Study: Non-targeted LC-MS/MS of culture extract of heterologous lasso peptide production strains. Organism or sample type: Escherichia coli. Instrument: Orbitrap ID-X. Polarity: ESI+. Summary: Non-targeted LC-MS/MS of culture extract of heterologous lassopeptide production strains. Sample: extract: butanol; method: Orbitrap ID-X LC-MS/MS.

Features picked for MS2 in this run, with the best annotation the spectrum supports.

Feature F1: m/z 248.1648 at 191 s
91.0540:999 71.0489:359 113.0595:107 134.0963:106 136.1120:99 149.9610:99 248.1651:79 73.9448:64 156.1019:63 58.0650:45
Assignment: The ion is C15H22NO2+.
Peak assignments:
  58.0650: C3H8N+ loss of C12H14O2
  71.0489: C4H7O+ loss of C11H15NO
  91.0540: C7H7+ loss of C8H15NO2
  113.0595: C6H9O2+ loss of C9H13N
  134.0963: C9H12N+ loss of C6H10O2
  136.1120: C9H14N+ loss of C6H8O2
  156.1019: C8H14NO2+ loss of C7H8
  248.1651: C15H22NO2+ (precursor)

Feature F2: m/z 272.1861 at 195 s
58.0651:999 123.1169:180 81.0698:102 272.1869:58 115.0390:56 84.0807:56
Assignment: Ion C14H26NO4+, likely [M+H]+ of C14H25NO4; structure open. Likely class: Fatty Acyls.
Candidates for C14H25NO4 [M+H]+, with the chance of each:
  25% COC(=O)CCC(=O)OC1CC(C)(C)NC(C)(C)C1
  23% CC1(C)CC(OC(=O)CCCC(=O)O)CC(C)(C)N1
  4% CC(CC(=O)OC1CC(C)(C)NC(C)(C)C1)C(=O)O
  48% not listed
Peak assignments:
  58.0651: C3H8N+
  81.0698: C6H9+ loss of C8H17NO4
  84.0807: C5H10N+ loss of C9H16O4
  115.0390: C5H7O3+ loss of C9H19NO
  123.1169: C9H15+ loss of C5H11NO4
  272.1869: C14H26NO4+ (precursor)

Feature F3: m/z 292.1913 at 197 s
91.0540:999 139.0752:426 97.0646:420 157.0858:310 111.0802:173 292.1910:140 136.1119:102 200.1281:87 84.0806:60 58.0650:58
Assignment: Best ion formula, uncertain: C17H26NO3+. Likely class: Benzene and substituted derivatives.
Peak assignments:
  58.0650: C3H8N+
  84.0806: C5H10N+
  91.0540: C7H7+
  97.0646: C6H9O+ loss of C11H17NO2
  111.0802: C7H11O+ loss of C10H15NO2
  136.1119: C9H14N+ loss of C8H12O3
  139.0752: C8H11O2+ loss of C9H15NO
  157.0858: C8H13O3+ loss of C9H13N
  200.1281: C10H18NO3+ loss of C7H8
  292.1910: C17H26NO3+ (precursor)

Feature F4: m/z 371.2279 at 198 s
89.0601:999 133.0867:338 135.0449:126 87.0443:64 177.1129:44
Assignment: [M+H]+ of C16H34O9: Octaethylene glycol, OCCOCCOCCOCCOCCOCCOCCOCCO, or an isomer much like it. Likely class: Organooxygen compounds.
Candidates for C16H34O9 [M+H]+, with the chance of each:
  45% Octaethylene glycol, OCCOCCOCCOCCOCCOCCOCCOCCO
  55% not listed
Peak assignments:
  87.0443: C4H7O2+
  89.0601: C4H9O2+
  133.0867: C6H13O3+

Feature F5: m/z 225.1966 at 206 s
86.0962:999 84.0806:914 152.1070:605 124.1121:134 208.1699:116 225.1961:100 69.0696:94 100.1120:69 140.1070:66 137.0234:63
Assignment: Ion C13H25N2O+, likely [M+H]+ of C13H24N2O; structure open.
Peak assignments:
  69.0696: C5H9+ loss of C8H16N2O
  84.0806: C5H10N+ loss of C8H15NO
  86.0962: C5H12N+ loss of C8H13NO
  100.1120: C6H14N+ loss of C7H11NO
  124.1121: C8H14N+ loss of C5H11NO
  140.1070: C8H14NO+ loss of C5H11N
  152.1070: C9H14NO+ loss of C4H11N
  208.1699: C13H22NO+ loss of NH3
  225.1961: C13H25N2O+ (precursor)

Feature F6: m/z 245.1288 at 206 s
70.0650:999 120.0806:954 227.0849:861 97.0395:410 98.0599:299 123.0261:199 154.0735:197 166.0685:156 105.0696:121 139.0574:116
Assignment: Ion C14H17N2O2+, likely [M+H]+ of C14H16N2O2; structure open.
Candidates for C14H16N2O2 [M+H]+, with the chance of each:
  34% cyclo(L-Phe-D-Pro), O=C1NC(Cc2ccccc2)C(=O)N2CCCC12
  66% not listed
Peak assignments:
  70.0650: C4H8N+ loss of C10H9NO2
  97.0395: C4H5N2O+ loss of C10H12O
  98.0599: C5H8NO+ loss of C9H9NO
  105.0696: C8H9+ loss of C6H8N2O2
  120.0806: C8H10N+ loss of C6H7NO2
  154.0735: C7H10N2O2+•

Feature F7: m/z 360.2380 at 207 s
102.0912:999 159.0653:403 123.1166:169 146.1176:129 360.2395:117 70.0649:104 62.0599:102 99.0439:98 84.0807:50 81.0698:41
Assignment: Ion C18H34NO6+, likely [M+H]+ of C18H33NO6; structure open.
Candidates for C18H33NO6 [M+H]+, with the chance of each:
  4% COC(=O)CCC(=O)OC1CC(C)(C)N(OCC(C)(C)O)C(C)(C)C1
  3% CC(C)(O)CON1C(C)(C)CC(OC(=O)CCCC(=O)O)CC1(C)C
  3% CC1(C)CC(O)CC(C)(C)N1CCOCCOC(=O)CCCC(=O)O (in silico)
  90% not listed
Peak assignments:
  62.0599: C2H8NO+
  70.0649: C4H8N+
  81.0698: C6H9+
  84.0807: C5H10N+
  99.0439: C5H7O2+
  102.0912: C5H12NO+
  123.1166: C9H15+
  146.1176: C7H16NO2+
  159.0653: C7H11O4+
  360.2395: C18H34NO6+ (precursor)

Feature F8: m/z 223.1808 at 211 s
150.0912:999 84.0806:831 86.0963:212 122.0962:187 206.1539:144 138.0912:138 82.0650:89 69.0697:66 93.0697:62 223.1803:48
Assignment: Ion C13H23N2O+, likely [M+H]+ of C13H22N2O; structure open.
Peak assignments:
  69.0697: C5H9+ loss of C8H14N2O
  82.0650: C5H8N+ loss of C8H15NO
  84.0806: C5H10N+ loss of C8H13NO
  86.0963: C5H12N+ loss of C8H11NO
  93.0697: C7H9+ loss of C6H14N2O
  122.0962: C8H12N+ loss of C5H11NO
  138.0912: C8H12NO+ loss of C5H11N
  150.0912: C9H12NO+ loss of C4H11N
  206.1539: C13H20NO+ loss of NH3
  223.1803: C13H23N2O+ (precursor)

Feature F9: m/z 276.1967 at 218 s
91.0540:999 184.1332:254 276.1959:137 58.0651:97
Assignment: The ion is C17H26NO2+. Likely class: Benzene and substituted derivatives.
Peak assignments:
  58.0651: C3H8N+
  91.0540: C7H7+ loss of C10H19NO2
  184.1332: C10H18NO2+ loss of C7H8
  276.1959: C17H26NO2+ (precursor)

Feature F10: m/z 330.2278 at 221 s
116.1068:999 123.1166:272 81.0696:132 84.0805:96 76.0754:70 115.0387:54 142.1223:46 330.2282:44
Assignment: Ion C17H32NO5+, likely [M+H]+ of C17H31NO5; structure open. Likely class: Fatty Acyls.
Candidates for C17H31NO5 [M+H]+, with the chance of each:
  9% COCCN1C(C)(C)CC(OC(=O)CCCC(=O)O)CC1(C)C (in silico)
  6% COCCN1C(C)(C)CC(OC(=O)CCC(=O)OC)CC1(C)C (in silico)
  85% not listed
Peak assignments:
  76.0754: C3H10NO+
  81.0696: C6H9+
  84.0805: C5H10N+
  115.0387: C5H7O3+
  116.1068: C6H14NO+
  123.1166: C9H15+
  142.1223: C8H16NO+ loss of C9H16O4
  330.2282: C17H32NO5+ (precursor)

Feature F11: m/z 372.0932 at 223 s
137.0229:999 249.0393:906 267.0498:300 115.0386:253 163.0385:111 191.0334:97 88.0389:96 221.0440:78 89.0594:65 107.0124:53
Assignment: The ion is best explained as C15H18NO10+.
Peak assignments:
  89.0594: C4H9O2+
  115.0386: C5H7O3+
  137.0229: C7H5O3+
  163.0385: C9H7O3+
  191.0334: C10H7O4+ loss of C5H11NO6
  221.0440: C11H9O5+ loss of C4H9NO5
  249.0393: C12H9O6+ loss of C3H9NO4
  267.0498: C12H11O7+ loss of C3H7NO3

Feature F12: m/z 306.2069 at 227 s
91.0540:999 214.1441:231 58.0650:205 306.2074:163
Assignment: Formula only (level 4): C18H27NO3, [M+H]+.
Peak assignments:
  58.0650: C3H8N+
  91.0540: C7H7+
  214.1441: C11H20NO3+ loss of C7H8
  306.2074: C18H28NO3+ (precursor)

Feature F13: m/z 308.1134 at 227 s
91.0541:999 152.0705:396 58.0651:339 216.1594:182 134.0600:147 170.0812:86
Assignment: Formula only (level 4): C15H17NO6, [M+H]+.
Peak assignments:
  58.0651: C3H8N+
  91.0541: C7H7+
  134.0600: C8H8NO+ loss of C7H10O5
  152.0705: C8H10NO2+ loss of C7H8O4
  170.0812: C8H12NO3+ loss of C7H6O3

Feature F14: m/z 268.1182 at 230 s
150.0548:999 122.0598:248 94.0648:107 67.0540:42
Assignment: The ion is C13H18NO5+.
Peak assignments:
  67.0540: C5H7+
  94.0648: C6H8N+ loss of C7H10O5
  122.0598: C7H8NO+ loss of C6H10O4
  150.0548: C8H8NO2+ loss of C5H10O3

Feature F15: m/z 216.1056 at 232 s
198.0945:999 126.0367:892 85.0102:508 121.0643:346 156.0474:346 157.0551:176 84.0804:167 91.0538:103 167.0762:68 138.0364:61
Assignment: Ion C10H18NO2S+, likely [M+H]+ of C10H17NO2S; structure open. Likely class: Azoles.
Peak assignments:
  84.0804: C5H10N+ loss of C5H8O2S
  85.0102: C4H5S+ loss of C6H13NO2
  91.0538: C7H7+ loss of C3H11NO2S
  121.0643: C8H9O+ loss of C2H9NOS
  126.0367: C6H8NS+ loss of C4H10O2
  138.0364: C7H8NS+ loss of C3H10O2
  156.0474: C7H10NOS+ loss of C3H8O
  198.0945: C10H16NOS+ loss of H2O

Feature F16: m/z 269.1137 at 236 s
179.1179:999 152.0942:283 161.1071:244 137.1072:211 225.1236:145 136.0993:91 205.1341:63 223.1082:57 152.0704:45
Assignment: Ion C12H17N2O5+, likely [M+H]+ of C12H16N2O5; structure open.
Peak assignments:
  137.1072: C8H13N2+ loss of C4H4O5
  152.0704: C8H10NO2+ loss of C4H7NO3
  152.0942: C8H12N2O+•
  161.1071: C10H13N2+ loss of C2H4O5
  179.1179: C10H15N2O+ loss of C2H2O4
  223.1082: C11H15N2O3+ loss of CH2O2
  225.1236: C11H17N2O3+ loss of CO2

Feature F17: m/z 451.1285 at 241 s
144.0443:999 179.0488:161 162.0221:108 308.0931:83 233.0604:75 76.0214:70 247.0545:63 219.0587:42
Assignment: Ion C19H23N4O7S+, likely [M+H]+ of C19H22N4O7S; structure open. Likely class: Carboxylic acids and derivatives.
Candidates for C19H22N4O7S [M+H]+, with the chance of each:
  12% NC(CCC(=O)NC(CSC(=O)c1c[nH]c2ccccc12)C(=O)NCC(=O)O)C(=O)O (in silico)
  8% O=C(O)CNC(=O)C(CS)NC(=O)CCC(NC(=O)c1c[nH]c2ccccc12)C(=O)O (in silico)
  80% not listed
Peak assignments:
  76.0214: C2H6NS+
  144.0443: C9H6NO+
  162.0221: C5H8NO3S+
  219.0587: C11H11N2OS+
  233.0604: C16H9O2+

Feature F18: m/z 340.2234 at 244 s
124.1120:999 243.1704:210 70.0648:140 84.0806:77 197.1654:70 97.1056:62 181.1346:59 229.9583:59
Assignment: Ion C17H30N3O4+, likely [M+H]+ of C17H29N3O4; structure open.
Peak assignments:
  70.0648: C4H8N+
  84.0806: C5H10N+
  124.1120: C8H14N+
  197.1654: C11H21N2O+ loss of C6H9NO3
  243.1704: C12H23N2O3+ loss of C5H7NO

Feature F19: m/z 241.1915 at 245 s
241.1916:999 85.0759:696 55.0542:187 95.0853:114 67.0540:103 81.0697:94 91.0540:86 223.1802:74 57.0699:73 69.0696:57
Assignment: The ion is C13H25N2O2+.
Peak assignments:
  55.0542: C4H7+ loss of C9H18N2O2
  57.0699: C4H9+ loss of C9H16N2O2
  67.0540: C5H7+ loss of C8H18N2O2
  69.0696: C5H9+ loss of C8H16N2O2
  81.0697: C6H9+ loss of C7H16N2O2
  85.0759: C4H9N2+ loss of C9H16O2
  91.0540: C7H7+ loss of C6H18N2O2
  95.0853: C7H11+ loss of C6H14N2O2
  223.1802: C13H23N2O+ loss of H2O
  241.1916: C13H25N2O2+ (precursor)

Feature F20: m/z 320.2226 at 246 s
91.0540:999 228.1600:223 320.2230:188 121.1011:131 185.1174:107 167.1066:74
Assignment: The ion is C19H30NO3+.
Peak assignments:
  91.0540: C7H7+
  121.1011: C9H13+ loss of C10H17NO3
  167.1066: C10H15O2+ loss of C9H15NO
  185.1174: C10H17O3+ loss of C9H13N
  228.1600: C12H22NO3+ loss of C7H8
  320.2230: C19H30NO3+ (precursor)
